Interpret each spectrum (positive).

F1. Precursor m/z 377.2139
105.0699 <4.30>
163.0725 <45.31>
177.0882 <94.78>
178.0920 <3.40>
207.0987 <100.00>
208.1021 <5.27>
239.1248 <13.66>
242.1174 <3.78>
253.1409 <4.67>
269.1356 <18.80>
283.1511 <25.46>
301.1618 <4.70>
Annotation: Level 2: C14H28N6O6 | [M+H]+ | COCN(CO)c1nc(N(COC)COC)nc(N(COC)COC)n1. Retention 230 s.
Peak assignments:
- m/z 105.0699 C8H9+
- m/z 163.0725 C6H7N6+
- m/z 177.0882 C7H9N6+
- m/z 207.0987 C8H11N6O+
- m/z 283.1511 C11H19N6O3+ (loss of C3H10O3)
- m/z 301.1618 C11H21N6O4+ (loss of C3H8O2)

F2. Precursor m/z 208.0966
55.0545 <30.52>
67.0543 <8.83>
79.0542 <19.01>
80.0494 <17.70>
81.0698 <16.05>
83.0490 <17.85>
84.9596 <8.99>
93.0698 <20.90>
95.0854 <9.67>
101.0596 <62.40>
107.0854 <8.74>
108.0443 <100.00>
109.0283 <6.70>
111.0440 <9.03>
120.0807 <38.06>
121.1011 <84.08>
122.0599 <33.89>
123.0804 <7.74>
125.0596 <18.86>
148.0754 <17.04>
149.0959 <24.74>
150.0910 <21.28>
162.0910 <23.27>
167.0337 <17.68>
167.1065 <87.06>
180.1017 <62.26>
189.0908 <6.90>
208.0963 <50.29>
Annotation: Composition C11H14NO3+; not identified further. (p = 0.99). Retention 234 s.
Peak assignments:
- m/z 55.0545 C4H7+
- m/z 67.0543 C5H7+
- m/z 79.0542 C6H7+
- m/z 80.0494 C5H6N+
- m/z 81.0698 C6H9+
- m/z 83.0490 C5H7O+
- m/z 93.0698 C7H9+
- m/z 95.0854 C7H11+
- m/z 101.0596 C5H9O2+
- m/z 107.0854 C8H11+
- m/z 108.0443 C6H6NO+
- m/z 109.0283 C6H5O2+ (loss of C5H9NO)
- m/z 111.0440 C6H7O2+ (loss of C5H7NO)
- m/z 120.0807 C8H10N+ (loss of C3H4O3)
- m/z 122.0599 C7H8NO+ (loss of C4H6O2)
- m/z 123.0804 C8H11O+ (loss of C3H3NO2)
- m/z 125.0596 C7H9O2+ (loss of C4H5NO)
- m/z 148.0754 C9H10NO+ (loss of C2H4O2)
- m/z 149.0959 C10H13O+ (loss of CHNO2)
- m/z 150.0910 C9H12NO+ (loss of C2H2O2)
- m/z 162.0910 C10H12NO+ (loss of CH2O2)
- m/z 180.1017 C10H14NO2+ (loss of CO)
- m/z 208.0963 precursor

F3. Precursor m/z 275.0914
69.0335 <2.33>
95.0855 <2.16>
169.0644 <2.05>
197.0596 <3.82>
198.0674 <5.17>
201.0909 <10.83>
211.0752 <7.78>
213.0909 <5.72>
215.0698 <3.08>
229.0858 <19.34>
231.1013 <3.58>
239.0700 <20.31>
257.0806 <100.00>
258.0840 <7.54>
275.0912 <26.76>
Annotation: Composition C15H15O5+; not identified further. Likely class: Benzopyrans. (p = 1.00). Retention 234 s.
Peak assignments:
- m/z 201.0909 C13H13O2+ (loss of C2H2O3)
- m/z 211.0752 C14H11O2+ (loss of CH2O2 + H2O)
- m/z 213.0909 C14H13O2+ (loss of CH2O3)
- m/z 229.0858 C14H13O3+ (loss of CH2O2)
- m/z 239.0700 C15H11O3+ (loss of 2 H2O)
- m/z 257.0806 C15H13O4+ (loss of H2O)
- m/z 275.0912 precursor

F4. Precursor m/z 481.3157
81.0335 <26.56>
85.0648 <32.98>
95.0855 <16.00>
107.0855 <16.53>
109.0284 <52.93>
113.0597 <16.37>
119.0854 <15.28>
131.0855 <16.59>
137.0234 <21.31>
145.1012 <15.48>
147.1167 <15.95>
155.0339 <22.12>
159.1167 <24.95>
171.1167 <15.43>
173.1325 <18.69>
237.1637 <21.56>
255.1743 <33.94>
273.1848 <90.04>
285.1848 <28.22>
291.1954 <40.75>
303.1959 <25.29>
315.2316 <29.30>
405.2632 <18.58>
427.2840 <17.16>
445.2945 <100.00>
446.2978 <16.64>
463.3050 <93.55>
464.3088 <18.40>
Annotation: Composition C27H45O7+; not identified further. (p = 1.00). Retention 238 s.
Peak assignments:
- m/z 81.0335 C5H5O+
- m/z 85.0648 C5H9O+
- m/z 95.0855 C7H11+
- m/z 107.0855 C8H11+
- m/z 109.0284 C6H5O2+
- m/z 113.0597 C6H9O2+
- m/z 119.0854 C9H11+
- m/z 131.0855 C10H11+
- m/z 137.0234 C7H5O3+
- m/z 145.1012 C11H13+
- m/z 147.1167 C11H15+
- m/z 155.0339 C7H7O4+
- m/z 159.1167 C12H15+
- m/z 171.1167 C13H15+
- m/z 173.1325 C13H17+
- m/z 237.1637 C18H21+
- m/z 255.1743 C18H23O+
- m/z 273.1848 C18H25O2+
- m/z 291.1954 C18H27O3+
- m/z 303.1959 C19H27O3+
- m/z 315.2316 C21H31O2+
- m/z 405.2632 C24H37O5+ (loss of C3H8O2)
- m/z 427.2840 C27H39O4+ (loss of 3 H2O)
- m/z 445.2945 C27H41O5+ (loss of 2 H2O)
- m/z 463.3050 C27H43O6+ (loss of H2O)

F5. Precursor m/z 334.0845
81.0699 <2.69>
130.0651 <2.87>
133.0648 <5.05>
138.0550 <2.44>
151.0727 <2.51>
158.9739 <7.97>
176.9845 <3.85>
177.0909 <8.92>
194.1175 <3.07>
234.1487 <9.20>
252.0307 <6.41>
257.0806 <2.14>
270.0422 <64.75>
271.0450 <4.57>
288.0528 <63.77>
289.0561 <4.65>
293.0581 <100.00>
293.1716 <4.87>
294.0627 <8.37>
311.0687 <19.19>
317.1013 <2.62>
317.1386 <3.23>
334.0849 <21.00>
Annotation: Not annotated. Retention 239 s.

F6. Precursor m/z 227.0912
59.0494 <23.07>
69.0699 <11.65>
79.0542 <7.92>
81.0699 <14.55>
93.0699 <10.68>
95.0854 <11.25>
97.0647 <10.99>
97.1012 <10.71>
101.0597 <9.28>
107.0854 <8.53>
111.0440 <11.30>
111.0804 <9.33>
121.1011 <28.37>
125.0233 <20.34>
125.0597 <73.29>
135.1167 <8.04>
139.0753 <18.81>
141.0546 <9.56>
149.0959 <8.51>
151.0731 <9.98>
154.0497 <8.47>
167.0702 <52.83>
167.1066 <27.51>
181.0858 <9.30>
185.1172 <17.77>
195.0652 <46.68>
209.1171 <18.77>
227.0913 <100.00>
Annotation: Ion C11H15O5+, likely [M+H]+ of C11H14O5; structure open. (p = 0.91). Retention 239 s.
Peak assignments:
- m/z 59.0494 C3H7O+
- m/z 69.0699 C5H9+
- m/z 79.0542 C6H7+
- m/z 81.0699 C6H9+
- m/z 93.0699 C7H9+
- m/z 95.0854 C7H11+
- m/z 97.0647 C6H9O+
- m/z 97.1012 C7H13+
- m/z 101.0597 C5H9O2+
- m/z 107.0854 C8H11+
- m/z 111.0440 C6H7O2+
- m/z 111.0804 C7H11O+
- m/z 125.0233 C6H5O3+
- m/z 125.0597 C7H9O2+
- m/z 139.0753 C8H11O2+ (loss of C3H4O3)
- m/z 141.0546 C7H9O3+ (loss of C4H6O2)
- m/z 149.0959 C10H13O+ (loss of CH2O4)
- m/z 167.0702 C9H11O3+ (loss of C2H4O2)
- m/z 181.0858 C10H13O3+ (loss of CH2O2)
- m/z 195.0652 C10H11O4+ (loss of CH4O)
- m/z 227.0913 precursor
Ranked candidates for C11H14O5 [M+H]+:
- 9% COC(=O)CC(C)c1cc(OC)cc(=O)o1 (in silico)
- 4% COC(=O)C(C(C)=O)=C1C(=O)OCC1(C)C
- 3% COC(=O)CCCc1cc(OC)cc(=O)o1 (in silico)
- 84% none of these

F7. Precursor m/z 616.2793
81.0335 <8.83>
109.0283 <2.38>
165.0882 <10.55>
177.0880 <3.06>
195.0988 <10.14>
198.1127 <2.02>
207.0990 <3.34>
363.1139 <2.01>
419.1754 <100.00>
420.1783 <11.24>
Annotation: Unknown. Retention 240 s.

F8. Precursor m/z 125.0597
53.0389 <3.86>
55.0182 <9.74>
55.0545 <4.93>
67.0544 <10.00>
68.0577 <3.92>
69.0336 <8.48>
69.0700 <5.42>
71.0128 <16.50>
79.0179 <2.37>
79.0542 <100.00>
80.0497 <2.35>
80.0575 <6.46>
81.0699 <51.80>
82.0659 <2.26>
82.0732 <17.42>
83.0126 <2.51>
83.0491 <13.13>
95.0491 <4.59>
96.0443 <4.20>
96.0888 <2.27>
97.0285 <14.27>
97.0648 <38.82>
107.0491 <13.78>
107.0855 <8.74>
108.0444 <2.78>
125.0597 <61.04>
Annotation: Composition C7H9O2+; not identified further. (p = 0.99) Possibly an in-source product of F6. Retention 240 s.
Peak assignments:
- m/z 55.0182 C3H3O+ (loss of C4H6O)
- m/z 55.0545 C4H7+ (loss of C3H2O2)
- m/z 67.0544 C5H7+ (loss of C2H2O2)
- m/z 69.0336 C4H5O+ (loss of C3H4O)
- m/z 69.0700 C5H9+ (loss of C2O2)
- m/z 71.0128 C3H3O2+ (loss of C4H6)
- m/z 79.0542 C6H7+ (loss of CH2O2)
- m/z 81.0699 C6H9+ (loss of CO2)
- m/z 83.0491 C5H7O+ (loss of C2H2O)
- m/z 95.0491 C6H7O+ (loss of CH2O)
- m/z 97.0285 C5H5O2+ (loss of C2H4)
- m/z 97.0648 C6H9O+ (loss of CO)
- m/z 107.0491 C7H7O+ (loss of H2O)
- m/z 125.0597 precursor

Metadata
Species: Alternaria
Mass spectrometer: Q Exactive
Material: fungal culture extract
Extract: ethyl acetate
Method: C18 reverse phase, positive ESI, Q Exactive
Time: 3 weeks
Dataset: Chemical and Genetic Fungal Diversity
Keywords: LCMS, ALTERNARIA
MassIVE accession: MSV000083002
